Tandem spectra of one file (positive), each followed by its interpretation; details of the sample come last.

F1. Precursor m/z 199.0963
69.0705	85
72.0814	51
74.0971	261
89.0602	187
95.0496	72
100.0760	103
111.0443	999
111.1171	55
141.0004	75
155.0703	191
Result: Composition C10H15O4+; not identified further. (p = 1.00). tR 3.1 min. CE 35.
Peaks: 69.0705 = C5H9+ | 89.0602 = C4H9O2+ | 95.0496 = C6H7O+ | 111.0443 = C6H7O2+ (loss of C4H8O2) | 111.1171 = C8H15+ (loss of C2O4) | 155.0703 = C8H11O3+ (loss of C2H4O)

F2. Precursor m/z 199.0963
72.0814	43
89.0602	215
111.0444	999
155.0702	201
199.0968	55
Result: Composition C10H15O4+; not identified further. (p = 1.00). tR 2.4 min. CE 35.
Peaks: 89.0602 = C4H9O2+ | 111.0444 = C6H7O2+ (loss of C4H8O2) | 155.0702 = C8H11O3+ (loss of C2H4O) | 199.0968 = C10H15O4+ (precursor)

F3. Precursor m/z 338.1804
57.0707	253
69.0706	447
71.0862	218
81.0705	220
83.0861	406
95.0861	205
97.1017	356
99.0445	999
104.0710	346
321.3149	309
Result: Composition C14H28NO8+; not identified further. (p = 0.98). tR 2.4 min. CE 35.
Peaks: 57.0707 = C4H9+ | 69.0706 = C5H9+ | 71.0862 = C5H11+ | 81.0705 = C6H9+ | 83.0861 = C6H11+ | 95.0861 = C7H11+ | 97.1017 = C7H13+ | 99.0445 = C5H7O2+

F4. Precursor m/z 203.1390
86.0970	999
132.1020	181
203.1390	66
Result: Likely formula C9H18N2O3 ([M+H]+, ion C9H19N2O3+). Class: Carboxylic acids and derivatives. (p = 0.99). tR 3.3 min. CE 35.
Chance of each structure for C9H18N2O3 [M+H]+: Ala-Ile, CCC(C)C(NC(=O)C(C)N)C(=O)O 18% | Ala-Leu, CC(C)CC(NC(=O)C(C)N)C(=O)O 4% | other 78%
Peaks: 86.0970 = C5H12N+ | 132.1020 = C6H14NO2+ (loss of C3H5NO) | 203.1390 = C9H19N2O3+ (precursor)

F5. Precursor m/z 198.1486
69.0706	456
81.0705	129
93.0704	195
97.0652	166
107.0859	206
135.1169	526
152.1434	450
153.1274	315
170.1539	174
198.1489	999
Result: Composition C11H20NO2+; not identified further. (p = 1.00). tR 2.3 min. CE 35.
Chance of each structure for C11H19NO2 [M+H]+: azacyclododecane-2,12-dione, O=C1CCCCCCCCCC(=O)N1 11% | other 89%
Peaks: 69.0706 = C5H9+ | 81.0705 = C6H9+ | 93.0704 = C7H9+ | 97.0652 = C6H9O+ | 107.0859 = C8H11+ (loss of C3H9NO2) | 135.1169 = C10H15+ (loss of CH5NO2) | 152.1434 = C10H18N+ (loss of CH2O2) | 153.1274 = C10H17O+ (loss of CH3NO) | 170.1539 = C10H20NO+ (loss of CO) | 198.1489 = C11H20NO2+ (precursor)

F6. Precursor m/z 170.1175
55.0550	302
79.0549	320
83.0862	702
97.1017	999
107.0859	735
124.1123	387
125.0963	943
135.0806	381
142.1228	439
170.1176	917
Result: Composition C9H16NO2+; not identified further. (p = 1.00). tR 4.0 min. CE 35.
Chance of each structure for C9H17NO3 [M+H-H2O]+: 9-amino-9-oxononanoic acid, NC(=O)CCCCCCCC(=O)O 10% | other 90%
Peaks: 55.0550 = C4H7+ | 79.0549 = C6H7+ (loss of C3H9NO2) | 83.0862 = C6H11+ (loss of C3H5NO2) | 97.1017 = C7H13+ (loss of C2H3NO2) | 107.0859 = C8H11+ (loss of CH5NO2) | 124.1123 = C8H14N+ (loss of CH2O2) | 125.0963 = C8H13O+ (loss of CH3NO) | 135.0806 = C9H11O+ (loss of H2O + NH3) | 142.1228 = C8H16NO+ (loss of CO) | 170.1176 = C9H16NO2+ (precursor)

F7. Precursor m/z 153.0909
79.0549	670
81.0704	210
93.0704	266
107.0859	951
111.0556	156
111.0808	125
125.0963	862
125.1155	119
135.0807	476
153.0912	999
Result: Composition C9H13O2+; not identified further. (p = 1.00). tR 3.8 min. CE 35.
Peaks: 79.0549 = C6H7+ (loss of C3H6O2) | 81.0704 = C6H9+ (loss of C3H4O2) | 93.0704 = C7H9+ (loss of C2H4O2) | 107.0859 = C8H11+ (loss of CH2O2) | 111.0808 = C7H11O+ (loss of C2H2O) | 125.0963 = C8H13O+ (loss of CO) | 135.0807 = C9H11O+ (loss of H2O) | 153.0912 = C9H13O2+ (precursor)

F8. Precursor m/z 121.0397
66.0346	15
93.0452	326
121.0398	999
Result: Composition C6H5N2O+; not identified further. (p = 1.00). tR 4.0 min. CE 35.
Chance of each structure for C6H4N2O [M+H]+: 2-formylpyrrole-1-carbonitrile, N#Cn1cccc1C=O 4% | pyrrolo[1,2-a]imidazol-5-one, O=C1C=Cc2nccn21 4% | 5-formyl-1H-pyrrole-2-carbonitrile, N#Cc1ccc(C=O)[nH]1 4% | other 88%
Peaks: 66.0346 = C4H4N+ (loss of C2HNO) | 93.0452 = C5H5N2+ (loss of CO) | 121.0398 = C6H5N2O+ (precursor)

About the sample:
MS platform: Q Exactive
Latitude and longitude as deposited: 48.15 N, 123.01 W
Dose: 90 nM
Method: HILIC positive mode DDA
Setting: Puget Sound seawater, 8 m depth, summer
Time: 48 hours
Material: marine particulate matter on filter
Treatment: 13C7,15N-labelled homarine
Study: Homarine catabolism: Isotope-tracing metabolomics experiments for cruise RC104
